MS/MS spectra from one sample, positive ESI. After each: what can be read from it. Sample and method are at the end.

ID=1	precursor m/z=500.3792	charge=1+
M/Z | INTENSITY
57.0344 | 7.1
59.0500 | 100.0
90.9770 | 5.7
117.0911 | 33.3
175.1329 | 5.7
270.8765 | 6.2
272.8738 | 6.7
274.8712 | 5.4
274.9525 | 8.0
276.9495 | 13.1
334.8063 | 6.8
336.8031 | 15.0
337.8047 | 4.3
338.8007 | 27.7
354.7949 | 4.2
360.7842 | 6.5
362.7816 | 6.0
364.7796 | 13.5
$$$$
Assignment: [M+NH4]+ of C24H50O9: PPG (8), CC(O)COC(C)COC(C)COC(C)COC(C)COC(C)COC(C)COC(C)CO, or an isomer much like it. (p = 0.96). Elutes at 2719 s.
Fragment ions: 57.0344 C3H5O+; 59.0500 C3H7O+; 117.0911 C6H13O2+; 175.1329 C9H19O3+
Structure candidates for C24H50O9 [M+NH4]+, most likely first: PPG (8), CC(O)COC(C)COC(C)COC(C)COC(C)COC(C)COC(C)COC(C)CO (0.36); CC(O)COC(C)COC(C)COC(C)COCC(C)OCC(C)OCC(C)OCC(C)O (0.10); none of these (0.54)

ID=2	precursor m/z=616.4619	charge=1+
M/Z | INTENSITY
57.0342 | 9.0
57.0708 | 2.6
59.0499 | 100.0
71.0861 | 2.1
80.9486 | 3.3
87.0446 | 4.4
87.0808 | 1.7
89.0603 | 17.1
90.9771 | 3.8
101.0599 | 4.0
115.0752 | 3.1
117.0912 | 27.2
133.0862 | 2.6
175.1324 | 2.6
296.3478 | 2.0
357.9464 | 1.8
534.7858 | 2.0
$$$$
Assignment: [M+NH4]+ of C30H62O11: PPG (10), CC(O)COC(C)COC(C)COC(C)COC(C)COC(C)COC(C)COC(C)COC(C)COC(C)CO, or an isomer much like it. (p = 0.95). Elutes at 2720 s.
Fragment ions: 57.0342 C3H5O+; 59.0499 C3H7O+; 87.0446 C4H7O2+; 89.0603 C4H9O2+; 117.0912 C6H13O2+
Structure candidates for C30H62O11 [M+NH4]+, most likely first: PPG (10), CC(O)COC(C)COC(C)COC(C)COC(C)COC(C)COC(C)COC(C)COC(C)COC(C)CO (0.30); none of these (0.70)

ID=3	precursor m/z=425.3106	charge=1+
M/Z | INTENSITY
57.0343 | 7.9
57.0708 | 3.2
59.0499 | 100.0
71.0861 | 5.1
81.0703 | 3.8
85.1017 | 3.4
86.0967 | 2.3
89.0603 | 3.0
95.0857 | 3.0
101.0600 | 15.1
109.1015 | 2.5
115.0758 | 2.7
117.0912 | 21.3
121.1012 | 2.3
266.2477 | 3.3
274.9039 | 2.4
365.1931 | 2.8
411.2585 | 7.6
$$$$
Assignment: [M+H]+ of C21H44O8: PPG (7), CC(O)COC(C)COC(C)COC(C)COC(C)COC(C)COC(C)CO, or an isomer much like it. Likely class: Organooxygen compounds. (p = 0.92). Elutes at 2720 s.
Fragment ions: 57.0343 C3H5O+; 59.0499 C3H7O+; 71.0861 C5H11+; 101.0600 C5H9O2+; 117.0912 C6H13O2+
Structure candidates for C21H44O8 [M+H]+, most likely first: PPG (7), CC(O)COC(C)COC(C)COC(C)COC(C)COC(C)COC(C)CO (0.48); none of these (0.52)

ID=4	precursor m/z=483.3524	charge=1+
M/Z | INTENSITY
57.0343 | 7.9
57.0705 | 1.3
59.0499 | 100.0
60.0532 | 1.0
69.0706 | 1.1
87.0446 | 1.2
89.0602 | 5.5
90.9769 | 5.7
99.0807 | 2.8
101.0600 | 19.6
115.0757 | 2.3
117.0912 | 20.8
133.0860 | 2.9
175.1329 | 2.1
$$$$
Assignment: Neutral formula C24H50O9 ([M+H]+); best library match PPG (8), SMILES CC(O)COC(C)COC(C)COC(C)COC(C)COC(C)COC(C)COC(C)CO. Elutes at 2720 s.
Fragment ions: 57.0343 C3H5O+; 59.0499 C3H7O+; 99.0807 C6H11O+; 115.0757 C6H11O2+; 117.0912 C6H13O2+; 175.1329 C9H19O3+

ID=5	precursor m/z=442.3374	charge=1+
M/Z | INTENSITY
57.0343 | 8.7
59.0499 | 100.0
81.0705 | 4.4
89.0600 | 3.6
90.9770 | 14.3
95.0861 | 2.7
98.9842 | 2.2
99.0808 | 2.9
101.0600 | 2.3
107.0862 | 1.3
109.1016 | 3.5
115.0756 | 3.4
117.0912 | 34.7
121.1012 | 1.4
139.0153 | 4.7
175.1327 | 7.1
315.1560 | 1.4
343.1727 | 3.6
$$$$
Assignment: [M+NH4]+ of C21H44O8: PPG (7), CC(O)COC(C)COC(C)COC(C)COC(C)COC(C)COC(C)CO, or an isomer much like it. Likely class: Organooxygen compounds. (p = 0.93). Elutes at 2722 s.
Fragment ions: 57.0343 C3H5O+; 59.0499 C3H7O+; 81.0705 C6H9+; 117.0912 C6H13O2+; 175.1327 C9H19O3+
Structure candidates for C21H44O8 [M+NH4]+, most likely first: PPG (7), CC(O)COC(C)COC(C)COC(C)COC(C)COC(C)COC(C)CO (0.34); CC(O)COCC(C)OCC(C)OCC(C)OCC(C)OCC(C)OCC(C)O (0.06); none of these (0.60)

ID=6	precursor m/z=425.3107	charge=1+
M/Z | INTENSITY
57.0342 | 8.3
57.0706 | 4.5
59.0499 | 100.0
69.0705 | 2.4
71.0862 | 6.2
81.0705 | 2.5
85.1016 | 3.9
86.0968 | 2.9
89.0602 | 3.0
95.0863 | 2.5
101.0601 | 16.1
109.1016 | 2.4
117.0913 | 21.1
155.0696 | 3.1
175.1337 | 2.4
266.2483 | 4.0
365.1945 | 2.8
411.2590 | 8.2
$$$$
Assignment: [M+H]+ of C21H44O8: PPG (7), CC(O)COC(C)COC(C)COC(C)COC(C)COC(C)COC(C)CO, or an isomer much like it. (p = 0.92). Elutes at 2726 s.
Fragment ions: 57.0342 C3H5O+; 57.0706 C4H9+; 59.0499 C3H7O+; 71.0862 C5H11+; 101.0601 C5H9O2+; 117.0913 C6H13O2+
Structure candidates for C21H44O8 [M+H]+, most likely first: PPG (7), CC(O)COC(C)COC(C)COC(C)COC(C)COC(C)COC(C)CO (0.48); none of these (0.52)

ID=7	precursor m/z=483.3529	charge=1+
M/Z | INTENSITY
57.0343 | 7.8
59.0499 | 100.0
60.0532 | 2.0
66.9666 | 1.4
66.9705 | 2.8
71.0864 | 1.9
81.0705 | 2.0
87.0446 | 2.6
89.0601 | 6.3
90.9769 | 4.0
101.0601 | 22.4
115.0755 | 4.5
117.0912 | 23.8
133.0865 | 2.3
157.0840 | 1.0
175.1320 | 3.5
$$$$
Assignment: [M+H]+ of C24H50O9: PPG (8), CC(O)COC(C)COC(C)COC(C)COC(C)COC(C)COC(C)COC(C)CO, or an isomer much like it. (p = 0.95). Elutes at 2728 s.
Fragment ions: 57.0343 C3H5O+; 59.0499 C3H7O+; 89.0601 C4H9O2+; 101.0601 C5H9O2+; 115.0755 C6H11O2+; 117.0912 C6H13O2+
Structure candidates for C24H50O9 [M+H]+, most likely first: PPG (8), CC(O)COC(C)COC(C)COC(C)COC(C)COC(C)COC(C)COC(C)CO (0.44); none of these (0.56)

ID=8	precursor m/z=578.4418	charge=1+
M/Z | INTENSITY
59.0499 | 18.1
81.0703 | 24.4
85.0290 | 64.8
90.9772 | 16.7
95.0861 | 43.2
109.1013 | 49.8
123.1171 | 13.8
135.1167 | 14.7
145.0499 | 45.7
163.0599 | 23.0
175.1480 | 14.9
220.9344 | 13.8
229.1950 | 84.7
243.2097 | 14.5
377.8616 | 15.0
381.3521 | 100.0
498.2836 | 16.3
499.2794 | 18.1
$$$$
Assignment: Ion C34H60NO6+, likely [M+NH4]+ of C34H56O6; structure open. Likely class: Steroids and steroid derivatives. (p = 0.94). Elutes at 2730 s.
Fragment ions: 59.0499 C3H7O+; 81.0703 C6H9+; 85.0290 C4H5O2+; 95.0861 C7H11+; 109.1013 C8H13+; 123.1171 C9H15+; 135.1167 C10H15+; 145.0499 C6H9O4+; 163.0599 C6H11O5+; 175.1480 C13H19+; 229.1950 C17H25+; 381.3521 C28H45+

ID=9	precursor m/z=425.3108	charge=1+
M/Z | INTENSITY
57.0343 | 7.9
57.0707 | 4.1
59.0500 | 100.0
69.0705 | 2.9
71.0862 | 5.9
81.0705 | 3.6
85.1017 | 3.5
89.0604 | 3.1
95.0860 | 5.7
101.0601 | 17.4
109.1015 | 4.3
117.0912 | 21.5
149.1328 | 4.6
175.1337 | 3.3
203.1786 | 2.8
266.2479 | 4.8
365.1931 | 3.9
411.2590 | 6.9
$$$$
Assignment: [M+H]+ of C21H44O8: PPG (7), CC(O)COC(C)COC(C)COC(C)COC(C)COC(C)COC(C)CO, or an isomer much like it. (p = 0.91). Elutes at 2731 s.
Fragment ions: 57.0343 C3H5O+; 57.0707 C4H9+; 59.0500 C3H7O+; 71.0862 C5H11+; 95.0860 C7H11+; 101.0601 C5H9O2+; 109.1015 C8H13+; 117.0912 C6H13O2+; 149.1328 C11H17+
Structure candidates for C21H44O8 [M+H]+, most likely first: PPG (7), CC(O)COC(C)COC(C)COC(C)COC(C)COC(C)COC(C)CO (0.47); none of these (0.53)

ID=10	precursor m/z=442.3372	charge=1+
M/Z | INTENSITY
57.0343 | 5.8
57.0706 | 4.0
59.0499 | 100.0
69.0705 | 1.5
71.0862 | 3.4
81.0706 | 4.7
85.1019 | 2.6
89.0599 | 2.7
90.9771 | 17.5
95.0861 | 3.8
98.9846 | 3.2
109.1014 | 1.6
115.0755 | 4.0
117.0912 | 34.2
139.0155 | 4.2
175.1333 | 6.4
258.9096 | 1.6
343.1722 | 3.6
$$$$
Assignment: [M+NH4]+ of C21H44O8: PPG (7), CC(O)COC(C)COC(C)COC(C)COC(C)COC(C)COC(C)CO, or an isomer much like it. (p = 0.93). Elutes at 2732 s.
Fragment ions: 57.0343 C3H5O+; 57.0706 C4H9+; 59.0499 C3H7O+; 81.0706 C6H9+; 117.0912 C6H13O2+; 175.1333 C9H19O3+
Structure candidates for C21H44O8 [M+NH4]+, most likely first: PPG (7), CC(O)COC(C)COC(C)COC(C)COC(C)COC(C)COC(C)CO (0.34); CC(O)COCC(C)OCC(C)OCC(C)OCC(C)OCC(C)OCC(C)O (0.06); none of these (0.60)

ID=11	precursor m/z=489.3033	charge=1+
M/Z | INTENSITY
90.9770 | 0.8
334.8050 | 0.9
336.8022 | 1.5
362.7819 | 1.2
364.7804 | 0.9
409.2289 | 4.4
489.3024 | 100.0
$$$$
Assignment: Unknown. Elutes at 2734 s.

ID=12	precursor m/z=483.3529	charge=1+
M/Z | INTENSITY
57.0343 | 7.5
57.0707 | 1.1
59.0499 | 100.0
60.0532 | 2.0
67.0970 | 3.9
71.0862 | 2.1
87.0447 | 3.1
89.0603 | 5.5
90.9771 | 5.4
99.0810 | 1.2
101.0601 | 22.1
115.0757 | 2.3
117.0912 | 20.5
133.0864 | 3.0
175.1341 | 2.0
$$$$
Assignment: [M+H]+ of C24H50O9: PPG (8), CC(O)COC(C)COC(C)COC(C)COC(C)COC(C)COC(C)COC(C)CO, or an isomer much like it. (p = 0.95). Elutes at 2734 s.
Fragment ions: 57.0343 C3H5O+; 59.0499 C3H7O+; 89.0603 C4H9O2+; 101.0601 C5H9O2+; 117.0912 C6H13O2+
Structure candidates for C24H50O9 [M+H]+, most likely first: PPG (8), CC(O)COC(C)COC(C)COC(C)COC(C)COC(C)COC(C)COC(C)CO (0.44); none of these (0.56)

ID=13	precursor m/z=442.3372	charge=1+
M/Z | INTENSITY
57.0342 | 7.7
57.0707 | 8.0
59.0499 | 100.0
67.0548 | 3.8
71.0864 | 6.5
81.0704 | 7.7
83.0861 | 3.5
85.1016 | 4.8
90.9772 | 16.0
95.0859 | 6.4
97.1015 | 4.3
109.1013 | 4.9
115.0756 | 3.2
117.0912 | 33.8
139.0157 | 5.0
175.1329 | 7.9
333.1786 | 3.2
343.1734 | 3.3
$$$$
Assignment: [M+NH4]+ of C21H44O8: PPG (7), CC(O)COC(C)COC(C)COC(C)COC(C)COC(C)COC(C)CO, or an isomer much like it. (p = 0.90). Elutes at 2738 s.
Fragment ions: 57.0342 C3H5O+; 57.0707 C4H9+; 59.0499 C3H7O+; 71.0864 C5H11+; 81.0704 C6H9+; 85.1016 C6H13+; 95.0859 C7H11+; 97.1015 C7H13+; 109.1013 C8H13+; 117.0912 C6H13O2+; 175.1329 C9H19O3+
Structure candidates for C21H44O8 [M+NH4]+, most likely first: PPG (7), CC(O)COC(C)COC(C)COC(C)COC(C)COC(C)COC(C)CO (0.33); CC(O)COCC(C)OCC(C)OCC(C)OCC(C)OCC(C)OCC(C)O (0.06); none of these (0.61)

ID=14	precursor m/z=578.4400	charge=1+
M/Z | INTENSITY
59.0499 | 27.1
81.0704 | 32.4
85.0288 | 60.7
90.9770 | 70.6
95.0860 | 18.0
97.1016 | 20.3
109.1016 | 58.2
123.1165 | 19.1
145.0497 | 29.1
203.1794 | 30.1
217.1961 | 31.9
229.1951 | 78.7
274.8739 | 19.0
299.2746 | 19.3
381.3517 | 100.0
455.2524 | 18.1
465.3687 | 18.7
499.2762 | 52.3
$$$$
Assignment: Ion C34H60NO6+, likely [M+NH4]+ of C34H56O6; structure open. Likely class: Steroids and steroid derivatives. (p = 0.95). Elutes at 2739 s.
Fragment ions: 59.0499 C3H7O+; 81.0704 C6H9+; 85.0288 C4H5O2+; 95.0860 C7H11+; 97.1016 C7H13+; 109.1016 C8H13+; 123.1165 C9H15+; 145.0497 C6H9O4+; 203.1794 C15H23+; 217.1961 C16H25+; 229.1951 C17H25+; 299.2746 C22H35+; 381.3517 C28H45+

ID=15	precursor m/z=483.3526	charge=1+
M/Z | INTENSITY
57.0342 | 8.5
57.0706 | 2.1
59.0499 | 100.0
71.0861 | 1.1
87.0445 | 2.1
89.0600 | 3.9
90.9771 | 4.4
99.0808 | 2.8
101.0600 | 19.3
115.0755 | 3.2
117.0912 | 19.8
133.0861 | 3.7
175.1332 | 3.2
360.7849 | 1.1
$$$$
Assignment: Level 2: PPG (8) | C24H50O9 | [M+H]+ | CC(COC(C)COC(C)COC(C)CO)OCC(C)OCC(C)OCC(C)OCC(C)O. Elutes at 2741 s.
Fragment ions: 57.0342 C3H5O+; 59.0499 C3H7O+; 99.0808 C6H11O+; 115.0755 C6H11O2+; 117.0912 C6H13O2+; 175.1332 C9H19O3+

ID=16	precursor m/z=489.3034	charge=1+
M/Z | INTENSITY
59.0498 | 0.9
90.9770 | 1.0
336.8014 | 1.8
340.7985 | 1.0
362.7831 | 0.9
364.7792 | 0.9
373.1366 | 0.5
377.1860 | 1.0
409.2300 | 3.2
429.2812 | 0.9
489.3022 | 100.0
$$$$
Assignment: No annotation. Elutes at 2745 s.

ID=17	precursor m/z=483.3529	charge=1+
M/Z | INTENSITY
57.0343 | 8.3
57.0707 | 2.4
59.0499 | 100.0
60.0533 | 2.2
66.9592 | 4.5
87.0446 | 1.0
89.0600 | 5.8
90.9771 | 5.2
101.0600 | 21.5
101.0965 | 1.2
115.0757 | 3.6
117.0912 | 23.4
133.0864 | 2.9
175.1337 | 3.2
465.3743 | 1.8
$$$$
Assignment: [M+H]+ of C24H50O9: PPG (8), CC(O)COC(C)COC(C)COC(C)COC(C)COC(C)COC(C)COC(C)CO, or an isomer much like it. (p = 0.95). Elutes at 2747 s.
Fragment ions: 57.0343 C3H5O+; 59.0499 C3H7O+; 89.0600 C4H9O2+; 101.0600 C5H9O2+; 117.0912 C6H13O2+
Structure candidates for C24H50O9 [M+H]+, most likely first: PPG (8), CC(O)COC(C)COC(C)COC(C)COC(C)COC(C)COC(C)COC(C)CO (0.44); none of these (0.56)

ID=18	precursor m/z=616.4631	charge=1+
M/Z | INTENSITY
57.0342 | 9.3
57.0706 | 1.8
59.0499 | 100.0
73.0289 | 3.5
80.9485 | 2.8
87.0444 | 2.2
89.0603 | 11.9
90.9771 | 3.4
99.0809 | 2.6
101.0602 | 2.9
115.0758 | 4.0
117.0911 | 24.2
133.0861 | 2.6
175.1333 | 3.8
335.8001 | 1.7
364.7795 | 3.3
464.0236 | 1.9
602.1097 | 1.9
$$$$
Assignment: [M+NH4]+ of C30H62O11: PPG (10), CC(O)COC(C)COC(C)COC(C)COC(C)COC(C)COC(C)COC(C)COC(C)COC(C)CO, or an isomer much like it. Likely class: Organooxygen compounds. (p = 0.96). Elutes at 2751 s.
Fragment ions: 57.0342 C3H5O+; 59.0499 C3H7O+; 89.0603 C4H9O2+; 117.0911 C6H13O2+
Structure candidates for C30H62O11 [M+NH4]+, most likely first: PPG (10), CC(O)COC(C)COC(C)COC(C)COC(C)COC(C)COC(C)COC(C)COC(C)COC(C)CO (0.40); CC(O)COC(C)COC(C)COC(C)COC(C)COCC(C)OCC(C)OCC(C)OCC(C)OCC(C)O (0.06); none of these (0.54)

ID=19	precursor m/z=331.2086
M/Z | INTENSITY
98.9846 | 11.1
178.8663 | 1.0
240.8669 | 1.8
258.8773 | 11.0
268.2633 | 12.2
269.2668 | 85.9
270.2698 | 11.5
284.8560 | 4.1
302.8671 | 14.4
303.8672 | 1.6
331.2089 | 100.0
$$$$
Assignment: No annotation. Elutes at 2751 s.

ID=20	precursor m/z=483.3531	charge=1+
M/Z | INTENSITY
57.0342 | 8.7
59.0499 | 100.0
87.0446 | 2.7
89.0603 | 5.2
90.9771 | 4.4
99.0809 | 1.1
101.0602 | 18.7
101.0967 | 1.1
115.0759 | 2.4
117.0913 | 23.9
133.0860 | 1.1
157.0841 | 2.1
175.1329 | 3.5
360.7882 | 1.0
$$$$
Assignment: Putatively PPG (8) (C24H50O9, [M+H]+): CC(O)COC(C)COC(C)COC(C)COC(C)COC(C)COC(C)COC(C)CO. Elutes at 2753 s.
Fragment ions: 57.0342 C3H5O+; 59.0499 C3H7O+; 99.0809 C6H11O+; 101.0967 C6H13O+; 115.0759 C6H11O2+; 117.0913 C6H13O2+; 175.1329 C9H19O3+

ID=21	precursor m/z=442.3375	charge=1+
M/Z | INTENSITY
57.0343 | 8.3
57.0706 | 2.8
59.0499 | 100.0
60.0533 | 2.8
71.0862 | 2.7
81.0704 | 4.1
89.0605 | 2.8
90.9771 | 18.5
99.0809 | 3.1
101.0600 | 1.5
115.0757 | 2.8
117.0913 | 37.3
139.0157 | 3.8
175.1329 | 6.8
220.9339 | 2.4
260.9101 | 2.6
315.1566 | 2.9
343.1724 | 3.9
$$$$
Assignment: [M+NH4]+ of C21H44O8: PPG (7), CC(O)COC(C)COC(C)COC(C)COC(C)COC(C)COC(C)CO, or an isomer much like it. (p = 0.93). Elutes at 2756 s.
Fragment ions: 57.0343 C3H5O+; 59.0499 C3H7O+; 81.0704 C6H9+; 117.0913 C6H13O2+; 175.1329 C9H19O3+
Structure candidates for C21H44O8 [M+NH4]+, most likely first: PPG (7), CC(O)COC(C)COC(C)COC(C)COC(C)COC(C)COC(C)CO (0.34); CC(O)COCC(C)OCC(C)OCC(C)OCC(C)OCC(C)OCC(C)O (0.06); none of these (0.60)

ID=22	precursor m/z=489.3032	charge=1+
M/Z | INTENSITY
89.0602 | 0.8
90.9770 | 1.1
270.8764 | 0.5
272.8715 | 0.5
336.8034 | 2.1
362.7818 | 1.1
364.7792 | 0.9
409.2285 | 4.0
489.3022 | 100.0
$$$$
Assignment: Unassigned. Elutes at 2756 s.

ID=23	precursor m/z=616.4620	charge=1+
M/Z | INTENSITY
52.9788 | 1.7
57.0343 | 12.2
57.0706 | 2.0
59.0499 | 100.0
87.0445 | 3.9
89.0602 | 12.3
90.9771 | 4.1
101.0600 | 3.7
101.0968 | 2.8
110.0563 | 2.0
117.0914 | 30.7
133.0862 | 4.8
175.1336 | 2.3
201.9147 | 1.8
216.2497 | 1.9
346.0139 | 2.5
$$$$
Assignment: [M+NH4]+ of C30H62O11: PPG (10), CC(O)COC(C)COC(C)COC(C)COC(C)COC(C)COC(C)COC(C)COC(C)COC(C)CO, or an isomer much like it. (p = 0.96). Elutes at 2759 s.
Fragment ions: 57.0343 C3H5O+; 59.0499 C3H7O+; 89.0602 C4H9O2+; 117.0914 C6H13O2+; 133.0862 C6H13O3+
Structure candidates for C30H62O11 [M+NH4]+, most likely first: PPG (10), CC(O)COC(C)COC(C)COC(C)COC(C)COC(C)COC(C)COC(C)COC(C)COC(C)CO (0.39); CC(O)COC(C)COC(C)COC(C)COC(C)COCC(C)OCC(C)OCC(C)OCC(C)OCC(C)O (0.06); none of these (0.55)

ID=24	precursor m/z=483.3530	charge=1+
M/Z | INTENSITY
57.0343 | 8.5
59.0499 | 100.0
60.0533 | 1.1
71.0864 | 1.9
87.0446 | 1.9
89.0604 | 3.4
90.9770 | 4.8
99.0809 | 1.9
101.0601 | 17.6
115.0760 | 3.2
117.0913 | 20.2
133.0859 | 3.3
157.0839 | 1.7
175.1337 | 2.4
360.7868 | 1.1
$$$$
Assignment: Putatively PPG (8) (C24H50O9, [M+H]+): CC(O)COC(C)COC(C)COC(C)COC(C)COC(C)COC(C)COC(C)CO. Elutes at 2759 s.
Fragment ions: 57.0343 C3H5O+; 59.0499 C3H7O+; 99.0809 C6H11O+; 115.0760 C6H11O2+; 117.0913 C6H13O2+; 175.1337 C9H19O3+

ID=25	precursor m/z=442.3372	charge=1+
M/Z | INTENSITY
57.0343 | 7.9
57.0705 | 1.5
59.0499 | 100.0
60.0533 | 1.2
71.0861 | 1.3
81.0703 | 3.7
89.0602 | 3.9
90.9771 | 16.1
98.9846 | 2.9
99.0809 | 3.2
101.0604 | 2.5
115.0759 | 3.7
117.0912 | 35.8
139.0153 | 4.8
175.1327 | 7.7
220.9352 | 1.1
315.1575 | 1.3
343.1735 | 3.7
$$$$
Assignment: [M+NH4]+ of C21H44O8: PPG (7), CC(O)COC(C)COC(C)COC(C)COC(C)COC(C)COC(C)CO, or an isomer much like it. (p = 0.93). Elutes at 2763 s.
Fragment ions: 57.0343 C3H5O+; 59.0499 C3H7O+; 117.0912 C6H13O2+; 175.1327 C9H19O3+
Structure candidates for C21H44O8 [M+NH4]+, most likely first: PPG (7), CC(O)COC(C)COC(C)COC(C)COC(C)COC(C)COC(C)CO (0.34); CC(O)COCC(C)OCC(C)OCC(C)OCC(C)OCC(C)OCC(C)O (0.06); none of these (0.60)

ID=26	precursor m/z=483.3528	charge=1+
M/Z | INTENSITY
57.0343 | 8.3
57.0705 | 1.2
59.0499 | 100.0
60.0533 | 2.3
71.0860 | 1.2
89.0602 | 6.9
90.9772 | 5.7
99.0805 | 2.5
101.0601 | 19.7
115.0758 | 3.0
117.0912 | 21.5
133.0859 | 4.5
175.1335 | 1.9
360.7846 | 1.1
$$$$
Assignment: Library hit: PPG (8); C24H50O9; [M+H]+; CC(O)COC(C)COC(C)COC(C)COC(C)COC(C)COC(C)COC(C)CO. Elutes at 2765 s.
Fragment ions: 57.0343 C3H5O+; 59.0499 C3H7O+; 99.0805 C6H11O+; 115.0758 C6H11O2+; 117.0912 C6H13O2+; 175.1335 C9H19O3+

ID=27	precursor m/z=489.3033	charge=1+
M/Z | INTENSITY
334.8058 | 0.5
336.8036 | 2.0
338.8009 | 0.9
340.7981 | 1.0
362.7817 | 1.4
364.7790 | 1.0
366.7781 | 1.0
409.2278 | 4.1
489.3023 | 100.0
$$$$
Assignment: No confident match or formula. Elutes at 2768 s.

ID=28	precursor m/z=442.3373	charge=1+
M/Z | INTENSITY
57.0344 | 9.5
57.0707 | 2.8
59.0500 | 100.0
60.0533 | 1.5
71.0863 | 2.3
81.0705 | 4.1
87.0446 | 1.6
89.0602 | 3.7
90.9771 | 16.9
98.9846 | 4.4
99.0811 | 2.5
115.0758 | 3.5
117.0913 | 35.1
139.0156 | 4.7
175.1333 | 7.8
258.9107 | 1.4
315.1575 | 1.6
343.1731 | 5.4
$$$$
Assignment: [M+NH4]+ of C21H44O8: PPG (7), CC(O)COC(C)COC(C)COC(C)COC(C)COC(C)COC(C)CO, or an isomer much like it. (p = 0.93). Elutes at 2768 s.
Fragment ions: 57.0344 C3H5O+; 59.0500 C3H7O+; 81.0705 C6H9+; 117.0913 C6H13O2+; 175.1333 C9H19O3+
Structure candidates for C21H44O8 [M+NH4]+, most likely first: PPG (7), CC(O)COC(C)COC(C)COC(C)COC(C)COC(C)COC(C)CO (0.34); CC(O)COCC(C)OCC(C)OCC(C)OCC(C)OCC(C)OCC(C)O (0.06); none of these (0.60)

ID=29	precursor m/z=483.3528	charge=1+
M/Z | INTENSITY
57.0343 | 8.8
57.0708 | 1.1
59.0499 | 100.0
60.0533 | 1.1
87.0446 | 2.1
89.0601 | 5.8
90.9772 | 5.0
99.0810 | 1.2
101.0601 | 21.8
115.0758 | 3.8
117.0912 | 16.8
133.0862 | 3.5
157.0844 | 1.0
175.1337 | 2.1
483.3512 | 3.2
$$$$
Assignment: [M+H]+ of PPG (8) (C24H50O9); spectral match. C(OC(C)COC(C)COC(C)COC(C)CO)C(C)OCC(C)OCC(C)OCC(C)O. Elutes at 2771 s.
Fragment ions: 57.0343 C3H5O+; 59.0499 C3H7O+; 99.0810 C6H11O+; 115.0758 C6H11O2+; 117.0912 C6H13O2+; 175.1337 C9H19O3+; 483.3512 C24H51O9+ precursor

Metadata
Species: Bathymodiolus brooksi
MS platform: Q Exactive
Preparation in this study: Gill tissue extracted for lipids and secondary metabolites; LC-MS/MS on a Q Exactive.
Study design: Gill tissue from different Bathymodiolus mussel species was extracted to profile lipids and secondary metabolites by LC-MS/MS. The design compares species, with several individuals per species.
Material: gill tissue
Study: Bathymodiolus comp
